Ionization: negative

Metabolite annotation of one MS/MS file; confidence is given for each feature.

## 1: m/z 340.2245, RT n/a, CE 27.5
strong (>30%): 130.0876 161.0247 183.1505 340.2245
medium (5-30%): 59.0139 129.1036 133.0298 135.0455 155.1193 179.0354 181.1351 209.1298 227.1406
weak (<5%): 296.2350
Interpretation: Ion C17H30N3O4-, likely [M-H]- of C17H31N3O4; structure open. Confidence 1.00.
Chance of each structure for C17H31N3O4 [M-H]-: 0.17 diprotin A, CCC(C)C(N)C(=O)N1CCCC1C(=O)NC(C(=O)O)C(C)CC; 0.07 Leu-Pro-Leu, CC(C)CC(N)C(=O)N1CCCC1C(=O)NC(CC(C)C)C(=O)O; 0.03 Ile-Pro-Leu, CCC(C)C(N)C(=O)N1CCCC1C(=O)NC(CC(C)C)C(=O)O; 0.73 not listed
Assigned peaks: 340.2245 = precursor; 296.2350 = C16H30N3O2- (loss of CO2); 227.1406 = C11H19N2O3-; 209.1298 = C11H17N2O2-; 183.1505 = C10H19N2O-; 181.1351 = C10H17N2O-; 179.0354 = C9H7O4-; 161.0247 = C9H5O3-; 155.1193 = C8H15N2O-; 135.0455 = C8H7O2-; 133.0298 = C8H5O2-; 130.0876 = C6H12NO2-; 129.1036 = C6H13N2O-; 59.0139 = C2H3O2-

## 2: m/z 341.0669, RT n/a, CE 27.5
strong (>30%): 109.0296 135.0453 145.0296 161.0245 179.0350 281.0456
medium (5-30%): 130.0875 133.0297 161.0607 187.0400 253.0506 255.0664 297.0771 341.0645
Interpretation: Composition C18H13O7-; not identified further. Confidence 1.00.
Assigned peaks: 341.0645 = precursor; 297.0771 = C17H13O5- (loss of CO2); 281.0456 = C16H9O5- (loss of C2H4O2); 255.0664 = C15H11O4- (loss of C3H2O3); 253.0506 = C15H9O4- (loss of C3H4O3); 187.0400 = C11H7O3-; 179.0350 = C9H7O4-; 161.0607 = C10H9O2-; 161.0245 = C9H5O3-; 145.0296 = C9H5O2-; 135.0453 = C8H7O2-; 133.0297 = C8H5O2-; 109.0296 = C6H5O2-

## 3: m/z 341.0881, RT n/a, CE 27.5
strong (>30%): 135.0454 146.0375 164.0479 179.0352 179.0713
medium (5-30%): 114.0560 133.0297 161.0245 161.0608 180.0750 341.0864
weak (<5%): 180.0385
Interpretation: Ion C15H17O9-, likely [M-H]- of C15H18O9; structure open. Confidence 0.92.
Assigned peaks: 341.0864 = precursor; 179.0713 = C10H11O3-; 179.0352 = C9H7O4-; 164.0479 = C9H8O3-•; 161.0608 = C10H9O2-; 161.0245 = C9H5O3-; 146.0375 = C9H6O2-•; 135.0454 = C8H7O2-; 133.0297 = C8H5O2-

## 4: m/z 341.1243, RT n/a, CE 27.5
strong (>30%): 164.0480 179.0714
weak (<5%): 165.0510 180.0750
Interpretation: Ion C16H21O8-, likely [M-H]- of C16H22O8; structure open. Confidence 0.99.
Chance of each structure for C16H22O8 [M-H]-: 0.11 Sphalleroside A, C=CCc1cc(O)c(OC)c(OC2OC(CO)C(O)C(O)C2O)c1; 0.06 C=CCc1cc(O)c(OC2OC(CO)C(O)C(O)C2O)c(OC)c1 (in silico); 0.06 coniferin, COc1cc(C=CCO)ccc1OC1OC(CO)C(O)C(O)C1O; 0.05 C=CCc1cc(OC)c(O)c(OC2OC(CO)C(O)C(O)C2O)c1 (in silico); 0.72 not listed
Assigned peaks: 179.0714 = C10H11O3-; 164.0480 = C9H8O3-•

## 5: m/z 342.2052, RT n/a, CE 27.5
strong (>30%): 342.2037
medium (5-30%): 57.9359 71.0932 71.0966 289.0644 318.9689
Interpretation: Unknown.

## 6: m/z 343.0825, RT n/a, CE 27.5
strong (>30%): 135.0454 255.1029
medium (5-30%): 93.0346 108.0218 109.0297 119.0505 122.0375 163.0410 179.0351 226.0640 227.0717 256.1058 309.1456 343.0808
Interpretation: Ion C18H15O7-, likely [M-H]- of C18H16O7; structure open. Confidence 0.97.
Assigned peaks: 343.0808 = precursor; 255.1029 = C16H15O3- (loss of C2O4); 227.0717 = C14H11O3-; 226.0640 = C14H10O3-•; 179.0351 = C9H7O4-; 163.0410 = C9H7O3-; 135.0454 = C8H7O2-; 119.0505 = C8H7O-; 109.0297 = C6H5O2-; 108.0218 = C6H4O2-•; 93.0346 = C6H5O-

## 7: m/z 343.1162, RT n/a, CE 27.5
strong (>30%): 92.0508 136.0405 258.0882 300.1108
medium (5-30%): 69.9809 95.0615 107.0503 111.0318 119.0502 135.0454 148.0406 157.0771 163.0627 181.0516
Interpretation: Composition C15H15N6O4-; not identified further. Confidence 0.96.
Assigned peaks: 300.1108 = C14H14N5O3- (loss of HNCO); 258.0882 = C13H12N3O3- (loss of C2H3N3O); 163.0627 = C7H7N4O-; 157.0771 = C10H9N2-; 148.0406 = C8H6NO2-; 136.0405 = C7H6NO2-; 135.0454 = C8H7O2-; 119.0502 = C8H7O-; 107.0503 = C7H7O-; 95.0615 = C5H7N2-; 92.0508 = C6H6N-

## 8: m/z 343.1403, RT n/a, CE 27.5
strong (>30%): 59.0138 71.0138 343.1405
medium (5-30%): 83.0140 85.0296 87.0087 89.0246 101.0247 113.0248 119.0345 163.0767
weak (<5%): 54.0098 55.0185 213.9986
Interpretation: Ion C16H23O8-, likely [M-H]- of C16H24O8; structure open. Confidence 0.97.
Assigned peaks: 343.1405 = precursor; 163.0767 = C10H11O2-; 119.0345 = C4H7O4-; 113.0248 = C5H5O3-; 101.0247 = C4H5O3-; 89.0246 = C3H5O3-; 87.0087 = C3H3O3-; 85.0296 = C4H5O2-; 83.0140 = C4H3O2-; 71.0138 = C3H3O2-; 59.0138 = C2H3O2-; 55.0185 = C3H3O-
